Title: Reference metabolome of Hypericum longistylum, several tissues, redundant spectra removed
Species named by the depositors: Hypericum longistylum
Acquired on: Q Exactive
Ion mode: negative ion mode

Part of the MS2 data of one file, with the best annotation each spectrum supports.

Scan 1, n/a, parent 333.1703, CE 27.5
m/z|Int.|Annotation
57.0345|1|C3H5O-
68.9982|1|C3HO2-
79.0189|1|
85.0660|2|C5H9O-
111.0453|25|C6H7O2-
112.0488|1|
123.0090|1|
139.0402|1|
151.0039|2|
151.0402|4|C8H7O3- (C11H18O2 lost)
152.0482|1|
165.0558|1|C9H9O3- (C10H16O2 lost)
166.0636|2|
179.0350|2|C9H7O4- (C10H18O lost)
193.0509|2|C10H9O4- (C9H16O lost)
193.1238|1|
194.0585|6|C10H10O4-•
198.0535|5|C9H10O5-•
207.0663|2|C11H11O4- (C8H14O lost)
263.1290|2|C15H19O4- (C4H6O lost)
315.1597|1|C19H23O4- (H2O lost)
333.1707|100|precursor
Identity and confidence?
Ion formula C19H25O5-; adduct and structure open.

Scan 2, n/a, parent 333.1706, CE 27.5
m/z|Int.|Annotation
57.0345|1|C3H5O-
68.9982|1|C3HO2-
79.0189|1|
85.0660|1|C5H9O-
111.0453|22|C6H7O2-
111.0815|1|
112.0485|1|
123.0087|1|
139.0401|1|C7H7O3- (C12H18O2 lost)
151.0038|2|
151.0402|4|C8H7O3- (C11H18O2 lost)
152.0485|1|
165.0557|1|C9H9O3- (C10H16O2 lost)
166.0637|2|C9H10O3-•
179.0350|1|C9H7O4- (C10H18O lost)
193.0506|1|C10H9O4- (C9H16O lost)
193.1234|1|
194.0585|6|C10H10O4-•
195.0633|1|
198.0536|4|C9H10O5-•
207.0661|2|C11H11O4- (C8H14O lost)
263.1286|2|C15H19O4- (C4H6O lost)
315.1595|1|C19H23O4- (H2O lost)
333.1706|100|precursor
What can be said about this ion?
Ion formula C19H25O5-; adduct and structure open.

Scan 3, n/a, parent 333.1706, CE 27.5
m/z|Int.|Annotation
57.0345|1|C3H5O-
68.9982|1|C3HO2-
71.0138|1|
79.0189|1|
85.0661|1|C5H9O-
111.0453|22|C6H7O2-
111.0816|1|
112.0486|1|
123.0090|1|
124.0170|1|
139.0403|1|
139.0769|1|
151.0040|2|
151.0402|4|C8H7O3- (C11H18O2 lost)
152.0476|1|
165.0560|1|C9H9O3- (C10H16O2 lost)
166.0639|2|
179.0348|2|C9H7O4- (C10H18O lost)
193.0508|1|C10H9O4- (C9H16O lost)
193.1235|1|
194.0585|6|C10H10O4-•
195.0653|1|
198.0535|4|C9H10O5-•
207.0668|1|C11H11O4- (C8H14O lost)
263.1289|2|C15H19O4- (C4H6O lost)
315.1599|1|C19H23O4- (H2O lost)
333.1707|100|precursor
What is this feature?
Ion formula C19H25O5-; adduct and structure open.

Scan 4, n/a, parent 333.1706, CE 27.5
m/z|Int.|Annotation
57.0345|1|C3H5O-
68.9983|1|C3HO2-
71.0139|1|
71.0502|3|C4H7O-
79.0190|1|C5H3O-
85.0659|1|C5H9O-
111.0453|22|C6H7O2-
112.0487|1|
123.0089|1|
125.0249|1|
139.0402|1|C7H7O3- (C12H18O2 lost)
139.1130|1|C9H15O- (C10H10O4 lost)
151.0040|2|
151.0403|4|C8H7O3- (C11H18O2 lost)
165.0557|1|C9H9O3- (C10H16O2 lost)
166.0634|1|
179.0352|1|C9H7O4- (C10H18O lost)
193.0508|1|C10H9O4- (C9H16O lost)
193.1238|1|
194.0585|6|C10H10O4-•
195.0641|1|
198.0536|4|C9H10O5-•
203.1081|1|
207.0664|2|C11H11O4- (C8H14O lost)
263.1285|2|C15H19O4- (C4H6O lost)
289.2174|1|
315.1601|1|C19H23O4- (H2O lost)
333.1707|100|precursor
What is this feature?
Ion formula C19H25O5-; adduct and structure open.

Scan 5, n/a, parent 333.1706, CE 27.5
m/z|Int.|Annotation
57.0345|1|C3H5O-
68.9982|1|C3HO2-
71.0138|1|
79.0190|1|C5H3O-
85.0660|2|C5H9O-
109.0297|1|
111.0453|23|C6H7O2-
111.0813|1|
112.0486|1|
123.0090|1|
139.0402|1|
139.0766|1|
151.0039|2|
151.0402|4|C8H7O3- (C11H18O2 lost)
165.0560|1|C9H9O3- (C10H16O2 lost)
166.0636|1|
179.0352|2|C9H7O4- (C10H18O lost)
181.0511|1|
193.0509|1|C10H9O4- (C9H16O lost)
193.1236|1|
194.0585|6|C10H10O4-•
195.0644|1|
198.0535|5|C9H10O5-•
207.0663|2|C11H11O4- (C8H14O lost)
221.0821|1|C12H13O4- (C7H12O lost)
263.1285|2|C15H19O4- (C4H6O lost)
315.1595|1|C19H23O4- (H2O lost)
333.1708|100|precursor
Best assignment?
Ion formula C19H25O5-; adduct and structure open.

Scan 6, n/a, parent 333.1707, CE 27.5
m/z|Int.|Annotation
57.0345|3|C3H5O-
71.0503|2|C4H7O-
83.0139|4|C4H3O2-
95.0504|2|C6H7O-
107.0505|2|C7H7O-
111.0455|3|C6H7O2-
121.0660|6|C8H9O-
123.0454|3|C7H7O2-
137.0612|2|C8H9O2- (C11H16O3 lost)
147.0456|1|
151.0402|5|C8H7O3- (C11H18O2 lost)
151.1130|3|C10H15O- (C9H10O4 lost)
163.0766|7|C10H11O2- (C9H14O3 lost)
165.0558|13|C9H9O3- (C10H16O2 lost)
181.0509|1|
191.0352|4|C10H7O4- (C9H18O lost)
193.0507|8|C10H9O4- (C9H16O lost)
194.0581|2|
203.0720|1|
207.0663|42|C11H11O4- (C8H14O lost)
208.0699|3|
219.1757|2|C15H23O- (C4H2O4 lost)
221.0819|25|C12H13O4- (C7H12O lost)
222.0863|2|
264.1002|5|C14H16O5-•
289.2172|11|
315.1596|1|
333.1708|100|precursor
Annotation?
Ion formula C19H25O5-; adduct and structure open.

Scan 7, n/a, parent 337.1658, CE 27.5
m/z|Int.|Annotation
59.0138|5|C2H3O2-
69.9479|2|
75.0088|3|C2H3O3-
79.0190|3|C5H3O-
108.0217|3|C6H4O2-•
109.0298|2|C6H5O2-
111.0454|2|C6H7O2-
119.0506|6|C8H7O-
124.0166|3|C6H4O3-•
125.0249|3|C6H5O3-
125.0609|15|C7H9O2-
137.0250|2|C7H5O3-
151.0040|8|
155.0714|4|C8H11O3- (C10H14O3 lost)
163.0403|11|C9H7O3- (C9H18O3 lost)
165.0556|2|C9H9O3- (C9H16O3 lost)
180.0796|5|C10H12O3-•
191.0560|5|C7H11O6- (C11H14 lost)
193.0871|10|C11H13O3- (C7H12O3 lost)
208.0741|12|C11H12O4-•
209.0818|21|C11H13O4- (C7H12O2 lost)
212.0693|7|C10H12O5-•
233.1541|2|C15H21O2- (C3H4O4 lost)
261.1496|13|C16H21O3- (C2H4O3 lost)
263.1647|3|C16H23O3- (C2H2O3 lost)
277.1447|23|C16H21O4- (C2H4O2 lost)
305.1388|3|C17H21O5- (CH4O lost)
337.1654|100|precursor
Annotation?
Ion formula C18H25O6-; adduct and structure open.

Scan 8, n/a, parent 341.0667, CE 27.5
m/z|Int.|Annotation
95.0504|2|
109.0297|21|C6H5O2-
119.0504|2|
123.0455|19|C7H7O2-
133.0298|4|C8H5O2-
145.0298|2|
147.0455|6|C9H7O2- (C9H6O5 lost)
150.0325|2|
151.0404|9|C8H7O3- (C10H6O4 lost)
159.0455|2|
161.0247|3|C9H5O3- (C9H8O4 lost)
177.0195|28|C9H5O4- (C9H8O3 lost)
178.0229|1|
187.0403|2|
189.0196|69|
190.0268|17|C10H6O4-•
191.0351|14|C10H7O4- (C8H6O3 lost)
203.0352|7|C11H7O4- (C7H6O3 lost)
216.0065|10|
217.0143|37|
218.0197|4|
219.0300|15|C11H7O5- (C7H6O2 lost)
231.0299|11|C12H7O5- (C6H6O2 lost)
232.0353|1|
323.0563|2|
341.0668|100|precursor
Which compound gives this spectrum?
Ion formula C18H13O7-; adduct and structure open.

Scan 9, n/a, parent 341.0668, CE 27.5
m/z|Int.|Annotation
59.0131|8|C2H3O2-
71.0131|6|C3H3O2-
89.0245|8|C3H5O3-
101.0238|3|
145.0289|3|
179.0558|3|
183.0450|7|C12H7O2- (C6H6O5 lost)
185.0246|4|
199.0394|3|
211.0387|3|
214.0273|8|
226.0262|3|
227.0354|8|C13H7O4- (C5H6O3 lost)
229.0137|3|
239.0351|7|
242.0220|23|
253.1627|4|
255.0298|44|
256.0337|4|
257.0088|5|
267.0300|7|
281.0448|3|
282.0170|3|
283.0247|100|
284.0278|9|
297.0770|20|C17H13O5- (CO2 lost)
298.0804|3|
341.0672|41|precursor
What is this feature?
Ion formula C18H13O7-; adduct and structure open.

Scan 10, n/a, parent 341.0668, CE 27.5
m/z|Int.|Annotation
59.0138|3|C2H3O2-
71.0138|2|C3H3O2-
84.0216|5|
85.0660|1|
97.0659|5|
171.1027|12|
193.1236|6|
214.0266|3|
225.1496|8|
229.0138|2|
230.0219|9|
242.0221|4|
243.0285|2|
243.1595|3|
253.1632|28|
254.1664|2|
258.0168|30|
259.0208|3|
269.0829|1|C16H13O4- (C2O3 lost)
283.0247|9|
294.0541|4|C17H10O5-•
295.0611|5|C17H11O5- (CH2O2 lost)
297.0407|11|C16H9O6- (C2H4O lost)
298.0129|9|
313.0718|29|C17H13O6- (CO lost)
314.0757|4|
323.0561|5|C18H11O6- (H2O lost)
341.0668|100|precursor
Identity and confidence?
Ion formula C18H13O7-; adduct and structure open.

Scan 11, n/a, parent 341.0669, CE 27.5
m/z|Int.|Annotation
59.0138|3|C2H3O2-
65.0033|1|C4HO-
71.0138|2|C3H3O2-
83.0140|2|C4H3O2-
84.0218|5|
89.0246|2|C3H5O3-
97.0297|2|C5H5O2-
99.0453|1|
107.0140|1|
125.0249|2|C6H5O3-
151.0038|3|
171.1029|14|
189.0562|2|C11H9O3- (C7H4O4 lost)
215.0357|1|
223.0400|1|
253.1636|4|
267.0298|32|
268.0330|3|
279.0662|3|C17H11O4- (CH2O3 lost)
281.0453|2|C16H9O5- (C2H4O2 lost)
283.0242|1|
311.0204|6|
322.0491|1|
323.0562|24|C18H11O6- (H2O lost)
324.0599|3|
325.0357|3|C17H9O7- (CH4 lost)
326.0418|2|
341.0670|100|precursor
What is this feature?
Ion formula C18H13O7-; adduct and structure open.

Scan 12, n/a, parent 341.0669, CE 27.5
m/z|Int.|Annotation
59.0137|2|C2H3O2-
69.0344|1|C4H5O-
84.0218|4|
97.0659|5|
171.1030|13|
193.1235|8|
211.1340|2|
214.0269|2|
225.1494|11|
229.0137|2|
230.0218|10|
242.0226|4|
243.0298|2|C13H7O5- (C5H6O2 lost)
243.1596|5|
253.1631|32|
254.1664|3|
258.0168|33|
259.0211|2|
269.0819|2|C16H13O4- (C2O3 lost)
283.0248|9|
294.0540|3|C17H10O5-•
295.0603|5|
297.0404|11|C16H9O6- (C2H4O lost)
298.0125|11|
313.0715|29|C17H13O6- (CO lost)
314.0752|2|
323.0564|4|C18H11O6- (H2O lost)
341.0669|100|precursor
Best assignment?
Ion formula C18H13O7-; adduct and structure open.
